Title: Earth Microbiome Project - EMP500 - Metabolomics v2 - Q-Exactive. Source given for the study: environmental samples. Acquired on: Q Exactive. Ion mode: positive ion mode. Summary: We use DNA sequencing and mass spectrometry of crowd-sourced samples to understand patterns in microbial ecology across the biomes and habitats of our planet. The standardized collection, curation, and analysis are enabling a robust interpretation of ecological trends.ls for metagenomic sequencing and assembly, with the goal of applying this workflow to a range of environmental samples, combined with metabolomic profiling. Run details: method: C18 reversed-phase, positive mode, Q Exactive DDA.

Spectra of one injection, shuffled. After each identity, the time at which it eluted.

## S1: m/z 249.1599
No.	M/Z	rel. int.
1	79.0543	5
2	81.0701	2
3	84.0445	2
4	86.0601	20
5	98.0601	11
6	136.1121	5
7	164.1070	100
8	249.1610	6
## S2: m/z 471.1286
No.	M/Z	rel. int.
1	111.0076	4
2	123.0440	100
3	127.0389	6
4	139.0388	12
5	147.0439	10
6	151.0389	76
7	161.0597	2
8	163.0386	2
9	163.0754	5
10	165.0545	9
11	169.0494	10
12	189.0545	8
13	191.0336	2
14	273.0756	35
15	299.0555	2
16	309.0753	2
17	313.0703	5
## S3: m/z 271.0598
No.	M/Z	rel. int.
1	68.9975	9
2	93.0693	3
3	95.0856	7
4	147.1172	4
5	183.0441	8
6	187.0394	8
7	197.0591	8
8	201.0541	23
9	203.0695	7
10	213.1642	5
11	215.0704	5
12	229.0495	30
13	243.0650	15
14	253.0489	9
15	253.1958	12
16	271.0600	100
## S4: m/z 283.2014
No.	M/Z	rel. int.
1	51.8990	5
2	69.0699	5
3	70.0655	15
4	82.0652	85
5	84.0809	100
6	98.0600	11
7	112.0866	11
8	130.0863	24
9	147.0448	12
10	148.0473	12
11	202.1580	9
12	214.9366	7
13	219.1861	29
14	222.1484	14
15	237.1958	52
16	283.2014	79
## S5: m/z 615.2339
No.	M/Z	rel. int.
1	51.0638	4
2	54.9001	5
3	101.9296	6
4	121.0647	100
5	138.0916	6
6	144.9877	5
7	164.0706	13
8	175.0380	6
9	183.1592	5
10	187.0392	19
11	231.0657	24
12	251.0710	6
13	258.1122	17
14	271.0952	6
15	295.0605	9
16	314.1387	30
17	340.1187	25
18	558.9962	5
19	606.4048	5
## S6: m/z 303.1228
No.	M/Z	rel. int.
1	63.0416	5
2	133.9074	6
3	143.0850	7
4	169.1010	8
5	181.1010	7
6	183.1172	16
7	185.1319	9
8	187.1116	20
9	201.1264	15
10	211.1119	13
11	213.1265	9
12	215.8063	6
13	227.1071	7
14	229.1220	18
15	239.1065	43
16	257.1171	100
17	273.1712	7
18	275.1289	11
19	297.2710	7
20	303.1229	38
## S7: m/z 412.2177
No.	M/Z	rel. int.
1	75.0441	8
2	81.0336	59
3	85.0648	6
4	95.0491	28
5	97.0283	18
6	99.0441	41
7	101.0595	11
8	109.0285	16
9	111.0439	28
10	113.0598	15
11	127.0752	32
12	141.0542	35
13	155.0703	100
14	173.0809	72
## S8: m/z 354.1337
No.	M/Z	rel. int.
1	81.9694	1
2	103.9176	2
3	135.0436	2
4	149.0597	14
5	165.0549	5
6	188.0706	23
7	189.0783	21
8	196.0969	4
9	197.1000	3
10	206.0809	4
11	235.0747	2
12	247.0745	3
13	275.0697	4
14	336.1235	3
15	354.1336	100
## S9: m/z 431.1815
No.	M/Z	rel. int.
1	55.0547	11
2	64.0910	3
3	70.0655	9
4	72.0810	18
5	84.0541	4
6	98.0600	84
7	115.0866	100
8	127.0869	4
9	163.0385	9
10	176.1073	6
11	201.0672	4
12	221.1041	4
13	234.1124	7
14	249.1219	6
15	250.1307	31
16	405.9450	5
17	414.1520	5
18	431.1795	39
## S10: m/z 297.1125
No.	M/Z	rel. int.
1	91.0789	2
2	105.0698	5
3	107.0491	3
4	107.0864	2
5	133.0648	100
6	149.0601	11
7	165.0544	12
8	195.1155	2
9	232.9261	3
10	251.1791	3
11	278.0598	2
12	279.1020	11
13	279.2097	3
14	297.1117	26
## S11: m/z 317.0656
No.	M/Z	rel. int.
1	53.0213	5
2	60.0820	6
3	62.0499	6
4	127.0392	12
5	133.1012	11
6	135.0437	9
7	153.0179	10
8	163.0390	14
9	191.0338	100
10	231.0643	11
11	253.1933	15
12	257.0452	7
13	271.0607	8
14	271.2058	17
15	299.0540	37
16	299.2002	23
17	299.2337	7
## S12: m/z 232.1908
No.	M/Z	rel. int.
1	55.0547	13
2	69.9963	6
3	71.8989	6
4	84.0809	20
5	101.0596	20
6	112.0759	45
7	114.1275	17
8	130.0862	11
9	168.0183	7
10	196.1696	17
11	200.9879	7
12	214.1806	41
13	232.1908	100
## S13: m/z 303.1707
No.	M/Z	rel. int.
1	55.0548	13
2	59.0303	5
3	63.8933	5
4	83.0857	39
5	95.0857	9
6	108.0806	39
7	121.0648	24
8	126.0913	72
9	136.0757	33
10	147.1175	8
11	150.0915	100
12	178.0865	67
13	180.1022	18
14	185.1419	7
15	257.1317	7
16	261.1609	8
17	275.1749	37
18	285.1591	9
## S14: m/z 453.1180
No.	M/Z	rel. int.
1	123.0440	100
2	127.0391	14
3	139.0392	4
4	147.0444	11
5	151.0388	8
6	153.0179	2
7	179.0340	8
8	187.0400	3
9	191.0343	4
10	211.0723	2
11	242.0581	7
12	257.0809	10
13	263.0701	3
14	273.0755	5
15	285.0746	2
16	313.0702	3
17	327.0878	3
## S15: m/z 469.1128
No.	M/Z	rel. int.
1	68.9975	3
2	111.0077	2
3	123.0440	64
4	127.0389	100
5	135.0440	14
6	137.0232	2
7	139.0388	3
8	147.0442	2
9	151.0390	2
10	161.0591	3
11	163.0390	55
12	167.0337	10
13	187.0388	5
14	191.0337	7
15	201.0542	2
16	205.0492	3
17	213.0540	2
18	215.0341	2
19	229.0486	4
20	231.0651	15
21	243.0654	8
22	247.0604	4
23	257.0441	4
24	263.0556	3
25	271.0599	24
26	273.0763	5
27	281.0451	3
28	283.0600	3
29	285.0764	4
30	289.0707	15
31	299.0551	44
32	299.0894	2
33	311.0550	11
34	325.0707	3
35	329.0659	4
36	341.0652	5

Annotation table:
S1 (249.1599): Ion C14H21N2O2+, likely [M+H]+ of C14H20N2O2; structure open. Estimated probability 0.84. Retention time: 2.6 min.
Assigned peaks: 249.1610 C14H21N2O2+ precursor; 164.1070 C10H14NO+; 136.1121 C9H14N+; 98.0601 C5H8NO+; 86.0601 C4H8NO+; 79.0543 C6H7+
S2 (471.1286): Best ion formula, uncertain: C24H23O10+. Retention time: 2.8 min.
Assigned peaks: 313.0703 C17H13O6+; 273.0756 C15H13O5+; 189.0545 C11H9O3+; 169.0494 C8H9O4+; 165.0545 C9H9O3+; 163.0754 C10H11O2+; 151.0389 C8H7O3+; 147.0439 C9H7O2+; 139.0388 C7H7O3+; 127.0389 C6H7O3+; 123.0440 C7H7O2+
S3 (271.0598): Ion formula C15H11O5+; adduct and structure open. Retention time: 3.0 min.
Assigned peaks: 271.0600 C15H11O5+ precursor; 253.0489 C15H9O4+; 243.0650 C14H11O4+; 229.0495 C13H9O4+; 215.0704 C13H11O3+; 201.0541 C12H9O3+; 197.0591 C13H9O2+; 187.0394 C11H7O3+; 183.0441 C12H7O2+; 68.9975 C3HO2+
S4 (283.2014): Ion formula C15H27N2O3+; adduct and structure open. Retention time: 3.0 min.
Assigned peaks: 283.2014 C15H27N2O3+ precursor; 237.1958 C14H25N2O+; 222.1484 C13H20NO2+; 219.1861 C14H23N2+; 147.0448 C9H7O2+; 130.0863 C6H12NO2+; 98.0600 C5H8NO+; 84.0809 C5H10N+; 82.0652 C5H8N+; 70.0655 C4H8N+; 69.0699 C5H9+
S5 (615.2339): Ion formula C34H35N2O9+; adduct and structure open. Another ion of the same compound would help confirm this. Retention time: 3.6 min.
Assigned peaks: 340.1187 C19H18NO5+; 314.1387 C18H20NO4+; 295.0605 C17H11O5+; 258.1122 C15H16NO3+; 251.0710 C16H11O3+; 231.0657 C13H11O4+; 187.0392 C11H7O3+; 175.0380 C10H7O3+; 164.0706 C9H10NO2+; 144.9877 C3HN2O5+; 138.0916 C8H12NO+; 121.0647 C8H9O+
S6 (303.1228): Ion formula C17H19O5+; adduct and structure open. Retention time: 2.6 min.
Assigned peaks: 303.1229 C17H19O5+ precursor; 257.1171 C16H17O3+; 239.1065 C16H15O2+; 229.1220 C15H17O2+; 227.1071 C15H15O2+; 213.1265 C15H17O+; 211.1119 C15H15O+; 201.1264 C14H17O+; 187.1116 C13H15O+; 185.1319 C14H17+; 183.1172 C14H15+; 181.1010 C14H13+; 169.1010 C13H13+; 143.0850 C11H11+
S7 (412.2177): Ion C17H34NO10+, likely [M+NH4]+ of C17H30O10; structure open. Retention time: 2.7 min.
Assigned peaks: 173.0809 C8H13O4+; 155.0703 C8H11O3+; 141.0542 C7H9O3+; 127.0752 C7H11O2+; 113.0598 C6H9O2+; 111.0439 C6H7O2+; 109.0285 C6H5O2+; 101.0595 C5H9O2+; 99.0441 C5H7O2+; 97.0283 C5H5O2+; 95.0491 C6H7O+; 85.0648 C5H9O+; 81.0336 C5H5O+; 75.0441 C3H7O2+
S8 (354.1337): Level 2: Protopine | C20H19NO5 | [M+H]+ | CN1CCc2cc3c(cc2C(=O)Cc2ccc4c(c2C1)OCO4)OCO3. Retention time: 3.3 min.
Assigned peaks: 354.1336 C20H20NO5+ precursor; 336.1235 C20H18NO4+; 275.0697 C18H11O3+; 247.0745 C17H11O2+; 206.0809 C11H12NO3+; 189.0783 C11H11NO2+•; 188.0706 C11H10NO2+; 165.0549 C9H9O3+; 149.0597 C9H9O2+; 135.0436 C8H7O2+
S9 (431.1815): Best ion formula, uncertain: C22H27N2O7+. Estimated probability 0.59. Retention time: 2.9 min.
Assigned peaks: 431.1795 C22H27N2O7+ precursor; 250.1307 C13H18N2O3+•; 234.1124 C13H16NO3+; 176.1073 C11H14NO+; 163.0385 C9H7O3+; 127.0869 C6H11N2O+; 115.0866 C5H11N2O+; 98.0600 C5H8NO+; 72.0810 C4H10N+; 70.0655 C4H8N+; 55.0547 C4H7+
S10 (297.1125): Ion formula C18H17O4+; adduct and structure open. Retention time: 3.6 min.
Assigned peaks: 297.1117 C18H17O4+ precursor; 279.1020 C18H15O3+; 165.0544 C9H9O3+; 149.0601 C9H9O2+; 133.0648 C9H9O+; 105.0698 C8H9+
S11 (317.0656): Ion formula C16H13O7+; adduct and structure open. Retention time: 3.0 min.
Assigned peaks: 271.0607 C15H11O5+; 257.0452 C14H9O5+; 231.0643 C13H11O4+; 191.0338 C10H7O4+; 163.0390 C9H7O3+; 153.0179 C7H5O4+; 135.0437 C8H7O2+; 127.0392 C6H7O3+
S12 (232.1908): Ion C12H26NO3+, likely [M+H]+ of C12H25NO3; structure open. Estimated probability 0.98. Retention time: 2.7 min.
Assigned peaks: 232.1908 C12H26NO3+ precursor; 214.1806 C12H24NO2+; 196.1696 C12H22NO+; 130.0862 C6H12NO2+; 114.1275 C7H16N+; 112.0759 C6H10NO+; 101.0596 C5H9O2+; 84.0809 C5H10N+; 55.0547 C4H7+
S13 (303.1707): Ion formula C17H23N2O3+; adduct and structure open. Retention time: 3.7 min.
Assigned peaks: 285.1591 C17H21N2O2+; 275.1749 C16H23N2O2+; 180.1022 C10H14NO2+; 178.0865 C10H12NO2+; 150.0915 C9H12NO+; 147.1175 C11H15+; 136.0757 C8H10NO+; 126.0913 C7H12NO+; 121.0648 C8H9O+; 108.0806 C7H10N+; 95.0857 C7H11+; 83.0857 C6H11+; 55.0548 C4H7+
S14 (453.1180): Ion C24H21O9+, likely [M+H]+ of C24H20O9; structure open. Retention time: 2.8 min.
Assigned peaks: 273.0755 C15H13O5+; 257.0809 C15H13O4+; 191.0343 C10H7O4+; 179.0340 C9H7O4+; 151.0388 C8H7O3+; 147.0444 C9H7O2+; 127.0391 C6H7O3+; 123.0440 C7H7O2+
Candidates for C24H20O9 [M+H]+, with the chance of each: 23% Cinchonain-Ib, O=C1CC(c2ccc(O)c(O)c2)c2c(cc(O)c3c2OC(c2ccc(O)c(O)c2)C(O)C3)O1; 5% O=C(C=Cc1ccc(O)c(O)c1)OC1Cc2c(O)cc(O)cc2OC1c1ccc(O)c(O)c1; 3% cinchonain Id, O=C1CC(c2ccc(O)c(O)c2)c2c(O)cc3c(c2O1)CC(O)C(c1ccc(O)c(O)c1)O3; 69% something else
S15 (469.1128): Ion C24H21O10+, likely [M+H]+ of C24H20O10; structure open. Estimated probability 0.92. Retention time: 3.0 min.
Assigned peaks: 341.0652 C18H13O7+; 311.0550 C17H11O6+; 299.0551 C16H11O6+; 289.0707 C15H13O6+; 273.0763 C15H13O5+; 271.0599 C15H11O5+; 243.0654 C14H11O4+; 231.0651 C13H11O4+; 191.0337 C10H7O4+; 187.0388 C11H7O3+; 167.0337 C8H7O4+; 163.0390 C9H7O3+; 135.0440 C8H7O2+; 127.0389 C6H7O3+; 123.0440 C7H7O2+
